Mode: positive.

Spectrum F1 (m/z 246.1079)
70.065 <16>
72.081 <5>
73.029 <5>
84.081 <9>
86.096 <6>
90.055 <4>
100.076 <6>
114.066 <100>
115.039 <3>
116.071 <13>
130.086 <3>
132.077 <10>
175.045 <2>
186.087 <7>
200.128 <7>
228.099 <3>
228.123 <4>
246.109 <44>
Tentative composition C9H16N3O5+. Retention time: 20 s.
Peak formulas, by exact mass: 246.109 = C9H16N3O5+ precursor; 186.087 = C7H12N3O3+ (C2H4O2 lost); 132.077 = C4H10N3O2+ (C5H6O3 lost); 116.071 = C5H10NO2+ (C4H6N2O3 lost); 114.066 = C4H8N3O+ (C5H8O4 lost); 100.076 = C5H10NO+ (C4H6N2O4 lost); 86.096 = C5H12N+ (C4H4N2O5 lost); 84.081 = C5H10N+ (C4H6N2O5 lost); 73.029 = C3H5O2+ (C6H11N3O3 lost); 72.081 = C4H10N+ (C5H6N2O5 lost); 70.065 = C4H8N+ (C5H8N2O5 lost)

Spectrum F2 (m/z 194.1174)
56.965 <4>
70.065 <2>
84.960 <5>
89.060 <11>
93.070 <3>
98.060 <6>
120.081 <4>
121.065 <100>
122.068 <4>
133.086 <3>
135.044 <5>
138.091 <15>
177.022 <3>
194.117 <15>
Level 2: C11H15NO2 | [M+H]+ | CCC(=O)NCCc1ccc(O)cc1 Regioisomers cannot be ruled out by MS2. Retention time: 142 s.
Peak formulas, by exact mass: 194.117 = C11H16NO2+ precursor; 138.091 = C8H12NO+ from *NCCc1ccc(O)cc1; 135.044 = C8H7O2+ (C3H9N lost); 121.065 = C8H9O+ from *CCc1ccc(O)cc1; 120.081 = C8H10N+ (C3H6O2 lost); 98.060 = C5H8NO+ (C6H8O lost); 93.070 = C7H9+ (C4H7NO2 lost); 70.065 = C4H8N+ (C7H8O2 lost)

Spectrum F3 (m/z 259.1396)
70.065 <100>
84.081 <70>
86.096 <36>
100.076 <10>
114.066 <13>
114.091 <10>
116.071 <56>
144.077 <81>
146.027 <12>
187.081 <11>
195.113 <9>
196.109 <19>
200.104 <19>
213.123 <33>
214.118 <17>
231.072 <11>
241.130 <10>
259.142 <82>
Tentative composition C10H19N4O4+. Likely class: Carboxylic acids and derivatives. Retention time: 21 s.
Peak formulas, by exact mass: 259.142 = C10H19N4O4+ precursor; 241.130 = C10H17N4O3+ (H2O lost); 214.118 = C9H16N3O3+ (CH3NO lost); 196.109 = C9H14N3O2+ (CH5NO2 lost); 144.077 = C5H10N3O2+ (C5H9NO2 lost); 116.071 = C5H10NO2+ (C5H9N3O2 lost); 114.091 = C6H12NO+ (C4H7N3O3 lost); 114.066 = C4H8N3O+ (C6H11NO3 lost); 100.076 = C5H10NO+ (C5H9N3O3 lost); 86.096 = C5H12N+ (C5H7N3O4 lost); 84.081 = C5H10N+ (C5H9N3O4 lost); 70.065 = C4H8N+ (C6H11N3O4 lost)

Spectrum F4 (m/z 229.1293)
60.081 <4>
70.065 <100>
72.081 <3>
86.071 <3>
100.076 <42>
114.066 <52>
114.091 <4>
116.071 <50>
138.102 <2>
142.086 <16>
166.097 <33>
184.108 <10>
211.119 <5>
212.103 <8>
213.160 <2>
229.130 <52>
Level 3: C9H16N4O3 | [M+H]+ | N(delta)-(5-Methyl-4-oxo-2-imidazolin-2-yl)ornithine or isomer | CC1N=C(NCCCC(N)C(=O)O)NC1=O Ambiguous: Cc1[nH]c(NCCCC(N)C(=O)O)nc1O fits too. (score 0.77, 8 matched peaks). Retention time: 20 s.
Peak formulas, by exact mass: 229.130 = C9H17N4O3+ precursor; 212.103 = C9H14N3O3+ (NH3 lost); 211.119 = C9H15N4O2+ (H2O lost); 184.108 = C8H14N3O2+ (CH3NO lost); 166.097 = C8H12N3O+ (CH5NO2 lost); 116.071 = C5H10NO2+ (C4H7N3O lost); 114.066 = C4H8N3O+ (C5H9NO2 lost); 86.071 = C3H8N3+ (C6H9NO3 lost); 70.065 = C4H8N+ (C5H9N3O3 lost)

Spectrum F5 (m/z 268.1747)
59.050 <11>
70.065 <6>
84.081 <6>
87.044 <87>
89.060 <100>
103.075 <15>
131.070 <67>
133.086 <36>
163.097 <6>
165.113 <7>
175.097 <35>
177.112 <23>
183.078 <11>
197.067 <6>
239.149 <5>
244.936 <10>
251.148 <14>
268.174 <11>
C11H26NO6+; most likely C11H22O6 as [M+NH4]+. No structure assigned. Retention time: 128 s.
Peak formulas, by exact mass: 268.174 = C11H26NO6+ precursor; 251.148 = C11H23O6+ (NH3 lost); 239.149 = C10H23O6+ (CH3N lost); 177.112 = C8H17O4+ (C3H9NO2 lost); 175.097 = C8H15O4+ (C3H11NO2 lost); 165.113 = C7H17O4+ (C4H9NO2 lost); 163.097 = C7H15O4+ (C4H11NO2 lost); 131.070 = C6H11O3+ (C5H15NO3 lost); 103.075 = C5H11O2+ (C6H15NO4 lost); 89.060 = C4H9O2+ (C7H17NO4 lost); 87.044 = C4H7O2+ (C7H19NO4 lost); 59.050 = C3H7O+
Ranked candidates for C11H22O6 [M+NH4]+: COCCOCCOCCOCCOCC=O, p=22%; methyl 3-[2-[2-(2-methoxyethoxy)ethoxy]ethoxy]propanoate, COCCOCCOCCOCCC(=O)OC, p=14%; not listed, p=64%

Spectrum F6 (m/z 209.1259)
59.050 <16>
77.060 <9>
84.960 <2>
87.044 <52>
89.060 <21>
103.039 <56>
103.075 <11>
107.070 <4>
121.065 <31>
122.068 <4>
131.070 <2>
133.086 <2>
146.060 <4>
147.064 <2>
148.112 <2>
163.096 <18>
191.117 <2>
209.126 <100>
N-(5-acetamidopentyl)acetamide, CC(=O)NCCCCCNC(C)=O; C9H18N2O2, [M+Na]+. No standard was run. Likely class: Carboxylic acids and derivatives. This ion alone may not settle the call. Retention time: 34 s.
Peak formulas, by exact mass: 209.126 = C9H18N2NaO2+ precursor; 121.065 = C8H9O+ (CH9N2NaO lost); 103.075 = C5H11O2+ (C4H7N2Na lost); 87.044 = C4H7O2+ (C5H11N2Na lost); 77.060 = C3H9O2+ (C6H9N2Na lost); 59.050 = C3H7O+ (C6H11N2NaO lost)

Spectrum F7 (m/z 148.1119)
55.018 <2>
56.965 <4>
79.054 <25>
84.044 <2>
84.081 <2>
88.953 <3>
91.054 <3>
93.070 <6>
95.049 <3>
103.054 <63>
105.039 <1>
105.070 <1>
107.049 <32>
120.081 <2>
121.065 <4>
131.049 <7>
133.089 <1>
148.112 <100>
Composition C10H14N+; not identified further. Retention time: 31 s.
Peak formulas, by exact mass: 148.112 = C10H14N+ precursor; 103.054 = C8H7+ (C2H7N lost); 93.070 = C7H9+ (C3H5N lost); 91.054 = C7H7+ (C3H7N lost); 79.054 = C6H7+ (C4H7N lost)

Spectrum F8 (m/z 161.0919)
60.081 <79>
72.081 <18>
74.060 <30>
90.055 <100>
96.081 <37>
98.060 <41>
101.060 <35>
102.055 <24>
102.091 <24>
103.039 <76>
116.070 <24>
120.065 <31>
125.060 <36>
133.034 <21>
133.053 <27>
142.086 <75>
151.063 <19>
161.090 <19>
Composition C6H13N2O3+; not identified further. Retention time: 20 s.
Peak formulas, by exact mass: 161.090 = C6H13N2O3+ precursor; 120.065 = C4H10NO3+ (C2H3N lost); 116.070 = C5H10NO2+ (CH3NO lost); 103.039 = C4H7O3+ (C2H6N2 lost); 102.091 = C5H12NO+ (CHNO2 lost); 102.055 = C4H8NO2+ (C2H5NO lost); 101.060 = C5H9O2+ (CH4N2O lost); 98.060 = C5H8NO+ (CH5NO2 lost); 90.055 = C3H8NO2+ (C3H5NO lost); 74.060 = C3H8NO+ (C3H5NO2 lost); 72.081 = C4H10N+ (C2H3NO3 lost); 60.081 = C3H10N+ (C3H3NO3 lost)

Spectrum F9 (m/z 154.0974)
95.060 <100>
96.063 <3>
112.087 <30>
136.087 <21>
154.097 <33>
Composition C7H12N3O+; not identified further. Retention time: 19 s.
Peak formulas, by exact mass: 154.097 = C7H12N3O+ precursor; 136.087 = C7H10N3+ (H2O lost); 112.087 = C5H10N3+ (C2H2O lost); 95.060 = C5H7N2+ (C2H5NO lost)

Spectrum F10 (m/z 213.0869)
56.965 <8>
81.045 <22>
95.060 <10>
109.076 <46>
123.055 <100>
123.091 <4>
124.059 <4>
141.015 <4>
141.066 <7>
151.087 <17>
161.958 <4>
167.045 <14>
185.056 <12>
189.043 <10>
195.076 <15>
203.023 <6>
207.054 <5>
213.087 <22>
C9H13N2O4+; most likely C9H12N2O4 as [M+H]+. No structure assigned. Retention time: 99 s.
Peak formulas, by exact mass: 213.087 = C9H13N2O4+ precursor; 195.076 = C9H11N2O3+ (H2O lost); 185.056 = C7H9N2O4+ (C2H4 lost); 167.045 = C7H7N2O3+ (C2H6O lost); 151.087 = C8H11N2O+ (CH2O3 lost); 141.066 = C6H9N2O2+ (C3H4O2 lost); 123.091 = C7H11N2+ (C2H2O4 lost); 123.055 = C6H7N2O+ (C3H6O3 lost); 109.076 = C6H9N2+ (C3H4O4 lost); 95.060 = C5H7N2+ (C4H6O4 lost); 81.045 = C4H5N2+ (C5H8O4 lost)

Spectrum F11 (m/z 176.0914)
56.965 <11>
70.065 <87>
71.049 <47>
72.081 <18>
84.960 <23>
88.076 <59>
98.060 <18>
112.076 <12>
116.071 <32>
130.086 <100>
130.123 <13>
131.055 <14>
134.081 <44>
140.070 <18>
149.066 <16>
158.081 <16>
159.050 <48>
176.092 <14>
C7H14NO4+; most likely C7H13NO4 as [M+H]+. No structure assigned. Retention time: 23 s.
Peak formulas, by exact mass: 176.092 = C7H14NO4+ precursor; 158.081 = C7H12NO3+ (H2O lost); 140.070 = C7H10NO2+ (2 H2O lost); 134.081 = C5H12NO3+ (C2H2O lost); 130.086 = C6H12NO2+ (CH2O2 lost); 116.071 = C5H10NO2+ (C2H4O2 lost); 112.076 = C6H10NO+ (CH2O2 + H2O lost); 98.060 = C5H8NO+ (C2H6O3 lost); 88.076 = C4H10NO+ (C3H4O3 lost); 72.081 = C4H10N+ (C3H4O4 lost); 71.049 = C4H7O+ (C3H7NO3 lost); 70.065 = C4H8N+ (C3H6O4 lost)

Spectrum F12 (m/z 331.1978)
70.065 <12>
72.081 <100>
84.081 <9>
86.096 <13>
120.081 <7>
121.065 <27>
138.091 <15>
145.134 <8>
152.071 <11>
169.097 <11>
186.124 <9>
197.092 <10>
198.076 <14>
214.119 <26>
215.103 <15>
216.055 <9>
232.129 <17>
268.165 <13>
C14H27N4O5+; most likely C14H26N4O5 as [M+H]+. No structure assigned. Retention time: 33 s.
Peak formulas, by exact mass: 268.165 = C13H22N3O3+ (CH5NO2 lost); 232.129 = C9H18N3O4+ (C5H9NO lost); 215.103 = C9H15N2O4+ (C5H12N2O lost); 214.119 = C9H16N3O3+ (C5H11NO2 lost); 198.076 = C9H12NO4+ (C5H15N3O lost); 197.092 = C9H13N2O3+ (C5H14N2O2 lost); 186.124 = C8H16N3O2+ (C6H11NO3 lost); 169.097 = C8H13N2O2+ (C6H14N2O3 lost); 152.071 = C8H10NO2+ (C6H17N3O3 lost); 145.134 = C7H17N2O+ (C7H10N2O4 lost); 138.091 = C8H12NO+ (C6H15N3O4 lost); 121.065 = C8H9O+; 120.081 = C8H10N+; 86.096 = C5H12N+; 84.081 = C5H10N+; 72.081 = C4H10N+; 70.065 = C4H8N+
Ranked candidates for C14H26N4O5 [M+H]+: Val-Asn-Val, CC(C)C(N)C(=O)NC(CC(N)=O)C(=O)NC(C(=O)O)C(C)C, p=40%; not listed, p=60%

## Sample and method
Organism: Homo sapiens
Mass spectrometer: Q Exactive
Study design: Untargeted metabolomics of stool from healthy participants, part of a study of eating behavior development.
Method: C18 RP-UHPLC, Q Exactive, positive mode
Extract: ethanol-water (9:1)
Clinical group: healthy
Material: stool
Project: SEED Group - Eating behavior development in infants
Tags: Metabolomics
